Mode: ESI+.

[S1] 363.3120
195.1222 (100, C8H19O5+), 303.2189 (61), 363.3136 (48, C20H43O5+ precursor), 89.0606 (38), 133.0865 (35), 321.2292 (14), 251.0471 (9), 177.1108 (9), 151.0956 (7, C6H15O4+), 196.1292 (5), 281.1788 (5), 273.1778 (5), 149.0206 (4), 81.0762 (4)
Annotation: Ion C20H43O5+, likely [M+H]+ of C20H42O5; structure open. Likely class: Organooxygen compounds. Confidence 0.93. Retention time: 1.8 min.
Chance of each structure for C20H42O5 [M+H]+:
0.49 3,6,9,12-Tetraoxatetracosan-1-ol, CCCCCCCCCCCCOCCOCCOCCOCCO
0.51 something else

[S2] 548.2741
184.0733 (100), 548.2759 (95, C27H44NNaO7P+ precursor), 505.2327 (59, C25H39NaO7P+ (loss of C2H5N)), 445.2329 (12), 124.9995 (10), 487.2252 (10, C25H37NaO6P+ (loss of C2H7NO)), 185.0760 (7), 104.1059 (6, C5H14NO+), 475.1382 (5), 186.0772 (5), 385.2722 (4), 531.2147 (3), 487.2429 (3)
Annotation: The ion is C27H44NNaO7P+. Likely class: Glycerophospholipids. Confidence 0.97. Retention time: 1.4 min.

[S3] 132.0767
132.0769 (100, C4H10N3O2+ precursor), 90.0554 (42, C3H8NO2+ (loss of CH2N2)), 86.0965 (10), 86.0596 (4), 87.0548 (3, C3H7N2O+ (loss of CH3NO)), 114.0655 (3, C4H8N3O+ (loss of H2O)), 68.0516 (2), 72.0560 (2), 87.0795 (1), 58.0676 (1), 115.0496 (1, C4H7N2O2+ (loss of NH3))
Annotation: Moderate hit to Creatine, CN(CC(=O)O)C(=N)N; C4H9N3O2 as [M+H]+. The formula is firmer than the structure. Compound class: Carboxylic acids and derivatives. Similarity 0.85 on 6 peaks. Retention time: 0.4 min.

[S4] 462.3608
462.3568 (100, C28H48NO4+ precursor), 223.1687 (47, C14H23O2+), 445.3314 (41, C28H45O4+ (loss of NH3)), 417.2166 (29), 409.3116 (25, C28H41O2+ (loss of 2 H2O + NH3)), 421.1910 (24), 205.1586 (20, C14H21O+), 163.1472 (19, C12H19+), 427.3013 (15), 427.3221 (15, C28H43O3+ (loss of H2O + NH3)), 149.0961 (14, C10H13O+), 119.0862 (12, C9H11+), 444.3579 (12), 444.3242 (10, C28H44O4+•), 161.1332 (9, C12H17+), 353.2463 (9), 203.1423 (9, C14H19O+), 67.0636 (6), 135.0819 (6), 221.1517 (5), 120.0887 (5), 213.1255 (5), 187.1438 (5), 420.2039 (5), 183.1208 (5), 402.2093 (5), 131.0842 (5), 391.2994 (5, C28H39O+ (loss of H9NO3)), 121.1005 (5, C9H13+), 367.3041 (5), 345.2705 (5), 147.1168 (4, C11H15+), 136.0830 (4), 427.3392 (4), 181.1239 (3), 167.1075 (3, C10H15O2+)
Annotation: The ion is C28H48NO4+. Confidence 0.96. Retention time: 1.2 min.

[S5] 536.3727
536.3724 (100, C27H55NO7P+ precursor), 184.0734 (26, C5H15NO4P+), 518.3599 (8, C27H53NO6P+ (loss of H2O)), 104.1076 (6, C5H14NO+), 457.1759 (4), 119.0855 (4, C9H11+), 519.4147 (3), 473.2660 (3), 501.3969 (3), 476.3016 (3), 439.1613 (2), 258.1102 (2, C8H21NO6P+), 124.9999 (2, C2H6O4P+), 434.1532 (2), 327.2949 (1), 86.0990 (1), 495.2308 (1), 363.1736 (1), 420.2345 (1), 120.0869 (1), 435.1605 (1), 221.1520 (1), 477.2232 (1), 364.1797 (1), 534.6553 (1), 513.2394 (1), 491.2261 (1), 459.2214 (1), 147.0814 (1), 279.2297 (1)
Annotation: Lipid: LPC 19:1 (C27H54NO7P, [M+H]+). Retention time: 2.2 min.

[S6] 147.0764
130.0495 (100, C5H8NO3+ (loss of NH3)), 84.0452 (100, C4H6NO+ (loss of CH5NO2)), 147.0759 (32, C5H11N2O3+ precursor), 56.0525 (14), 101.0706 (5, C4H9N2O+ (loss of CH2O2))
Annotation: Best structure, with high confidence: Glutamine, NC(=O)CCC(N)C(=O)O (C5H10N2O3, [M+H]+). Likely class: Carboxylic acids and derivatives. Confidence 0.91. Retention time: 0.4 min.
Chance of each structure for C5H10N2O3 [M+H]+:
0.91 Glutamine, NC(=O)CCC(N)C(=O)O
0.09 something else

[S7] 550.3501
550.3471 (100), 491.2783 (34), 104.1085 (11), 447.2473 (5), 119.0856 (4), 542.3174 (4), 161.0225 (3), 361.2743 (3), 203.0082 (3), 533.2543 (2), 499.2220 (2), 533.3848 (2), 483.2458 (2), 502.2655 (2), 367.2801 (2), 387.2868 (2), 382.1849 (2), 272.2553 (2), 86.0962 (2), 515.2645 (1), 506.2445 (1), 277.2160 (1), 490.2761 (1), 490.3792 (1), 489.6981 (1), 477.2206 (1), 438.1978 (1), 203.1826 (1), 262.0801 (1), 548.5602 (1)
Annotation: Not annotated. Retention time: 1.3 min.

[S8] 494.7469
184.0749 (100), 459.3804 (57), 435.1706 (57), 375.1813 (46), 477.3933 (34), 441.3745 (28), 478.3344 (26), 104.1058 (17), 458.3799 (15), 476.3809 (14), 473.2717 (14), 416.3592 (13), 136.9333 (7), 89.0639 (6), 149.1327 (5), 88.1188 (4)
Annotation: Unassigned. Retention time: 1.6 min.

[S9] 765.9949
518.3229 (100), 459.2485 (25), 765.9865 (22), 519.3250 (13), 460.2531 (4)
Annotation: No annotation. Retention time: 1.6 min.

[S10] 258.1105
258.1102 (100, C8H21NO6P+ precursor), 104.1074 (47, C5H14NO+), 124.9992 (25, C2H6O4P+), 184.0734 (18, C5H15NO4P+ (loss of C3H6O2)), 86.0963 (11, C5H12N+), 166.0629 (10, C5H13NO3P+ (loss of C3H8O3)), 176.0661 (9), 181.0849 (6), 80.9484 (5), 176.0084 (5), 82.9460 (4), 60.0825 (4), 140.9008 (4), 140.0658 (3), 240.1053 (3), 223.0982 (3), 98.9831 (3, H4O4P+), 93.9427 (3), 200.8593 (3), 198.8603 (2), 182.0978 (2), 71.0729 (2), 119.0477 (2), 241.1939 (2), 119.0594 (2), 80.9744 (1)
Annotation: The ion is C8H21NO6P+. Likely class: Glycerophospholipids. Confidence 1.00. Retention time: 0.4 min.

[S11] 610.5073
575.4669 (100, C36H63O5+ (loss of H2O + NH3)), 593.4784 (77, C36H65O6+ (loss of NH3)), 557.4578 (37, C36H61O4+ (loss of 2 H2O + NH3)), 279.2327 (29, C18H31O2+), 610.5034 (23, C36H68NO6+ precursor), 539.4480 (17, C36H59O3+ (loss of H9NO3)), 403.3604 (14), 277.2156 (7, C18H29O2+), 461.3628 (7), 401.3406 (7), 521.4330 (6, C36H57O2+ (loss of H11NO4)), 184.0715 (5), 391.3547 (4, C26H47O2+), 550.3641 (4), 209.1516 (4), 171.1006 (4, C9H15O3+), 245.2302 (4), 137.1301 (4), 297.2419 (4), 389.3392 (4), 550.1953 (3), 463.3416 (3)
Annotation: Ion C36H68NO6+, likely [M+NH4]+ of C36H64O6; structure open. Confidence 0.97. Retention time: 2.3 min.

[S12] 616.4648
616.4632 (100, C30H66NO11+ precursor), 459.2828 (14, C20H43O11+), 557.1657 (11), 599.4370 (9, C30H63O11+ (loss of NH3)), 133.0859 (6, C6H13O3+), 177.1116 (4, C8H17O4+), 89.0605 (3, C4H9O2+), 556.2704 (2), 500.2449 (2), 230.2497 (1), 309.1955 (1), 229.2163 (1, C14H29O2+), 317.1825 (1), 556.3434 (1), 273.2405 (1), 497.1974 (1), 265.1687 (1), 371.2201 (1), 221.1362 (1), 353.2179 (1), 558.1591 (1), 498.1565 (1), 580.2716 (1), 397.2468 (1), 327.2131 (1)
Annotation: Ion C30H66NO11+, likely [M+NH4]+ of C30H62O11; structure open. Likely class: Organooxygen compounds. Confidence 0.97. Retention time: 1.0 min.
Chance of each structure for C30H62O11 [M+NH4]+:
0.45 CCCCCCCCCCOCCOCCOCCOCCOCCOCCOCCOCCOCCOCCO
0.05 CCCCCCC(CCC)OCCOCCOCCOCCOCCOCCOCCOCCOCCOCCO
0.50 something else

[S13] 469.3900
469.3918 (100, C28H53O5+ precursor), 433.3693 (95, C28H49O3+ (loss of 2 H2O)), 415.3584 (86, C28H47O2+ (loss of 3 H2O)), 291.2328 (17), 451.3790 (16, C28H51O4+ (loss of H2O)), 397.3475 (15, C28H45O+ (loss of H8O4)), 367.3606 (15), 349.1695 (11), 349.3460 (10, C24H45O+), 405.3730 (8, C27H49O2+ (loss of CH2O2 + H2O)), 263.2385 (7, C18H31O+), 331.3340 (5, C24H43+), 273.2185 (4), 409.3685 (4, C26H49O3+ (loss of C2H4O2)), 261.2528 (4), 309.2412 (3), 149.1307 (3), 161.1321 (3), 391.3611 (3), 109.1031 (3), 379.3340 (3), 121.1012 (3)
Annotation: Ion C28H53O5+, likely [M+H]+ of C28H52O5; structure open. Confidence 0.86. Retention time: 1.5 min.

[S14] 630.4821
630.4800 (100, C31H68NO11+ precursor), 459.2831 (18, C20H43O11+), 613.4545 (12, C31H65O11+ (loss of NH3)), 133.0868 (6, C6H13O3+), 177.1113 (5, C8H17O4+), 89.0611 (4), 265.1654 (3, C12H25O6+), 86.0974 (2), 595.4309 (2), 243.2338 (2, C15H31O2+), 570.2816 (1), 371.2244 (1), 199.2089 (1), 279.2276 (1), 131.0691 (1), 499.2274 (1), 221.1486 (1), 104.1050 (1), 415.2578 (1), 221.1391 (1)
Annotation: Ion C31H68NO11+, likely [M+NH4]+ of C31H64O11; structure open. Likely class: Organooxygen compounds. Confidence 0.95. Retention time: 1.3 min.
Chance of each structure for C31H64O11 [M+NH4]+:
0.22 CCCCCCCCCCCOCCOCCOCCOCCOCCOCCOCCOCCOCCOCCO
0.10 CCCCCC(CCCCC)OCCOCCOCCOCCOCCOCCOCCOCCOCCOCCO
0.06 CCCCCCCCCC(C)OCCOCCOCCOCCOCCOCCOCCOCCOCCOCCO (in silico)
0.62 something else

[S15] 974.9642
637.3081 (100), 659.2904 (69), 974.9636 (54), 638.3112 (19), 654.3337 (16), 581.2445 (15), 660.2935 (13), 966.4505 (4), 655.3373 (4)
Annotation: No annotation. Retention time: 2.7 min.

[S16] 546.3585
546.3574 (100, C28H53NO7P+ precursor), 184.0733 (33, C5H15NO4P+), 528.3466 (11, C28H51NO6P+ (loss of H2O)), 104.1079 (7, C5H14NO+), 86.0972 (1, C5H12N+), 125.0000 (1, C2H6O4P+)
Annotation: lysophosphatidylcholine; LPC 20:3; C28H52NO7P; [M+H]+. Retention time: 1.6 min.

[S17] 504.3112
504.3090 (100, C25H47NO7P+ precursor), 363.2898 (38, C23H39O3+), 486.2993 (16, C25H45NO6P+ (loss of H2O)), 445.2818 (10), 289.2523 (4, C20H33O+), 468.3931 (3), 184.0817 (3), 332.2981 (3), 473.3487 (3), 487.3571 (2), 163.0140 (2), 124.9991 (2), 104.1093 (2), 121.1040 (2), 487.2029 (1), 62.0611 (1), 486.4009 (1), 109.1010 (1)
Annotation: Level 3: LPE 20:3 | C25H46NO7P | [M+H]+. Retention time: 1.7 min.

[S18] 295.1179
133.0644 (100, C9H9O+), 295.1184 (31, C15H19O6+ precursor), 277.2163 (11), 105.0698 (8, C8H9+), 277.1067 (7, C15H17O5+ (loss of H2O)), 151.0736 (4), 127.0387 (4, C6H7O3+), 97.0287 (3)
Annotation: The ion is C15H19O6+. Confidence 1.00. Retention time: 0.7 min.

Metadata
Run type: pooled QC
Title: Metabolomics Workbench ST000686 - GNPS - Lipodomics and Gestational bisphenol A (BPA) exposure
Tags: Metabolomics Workbench, ST000686, MS analysis
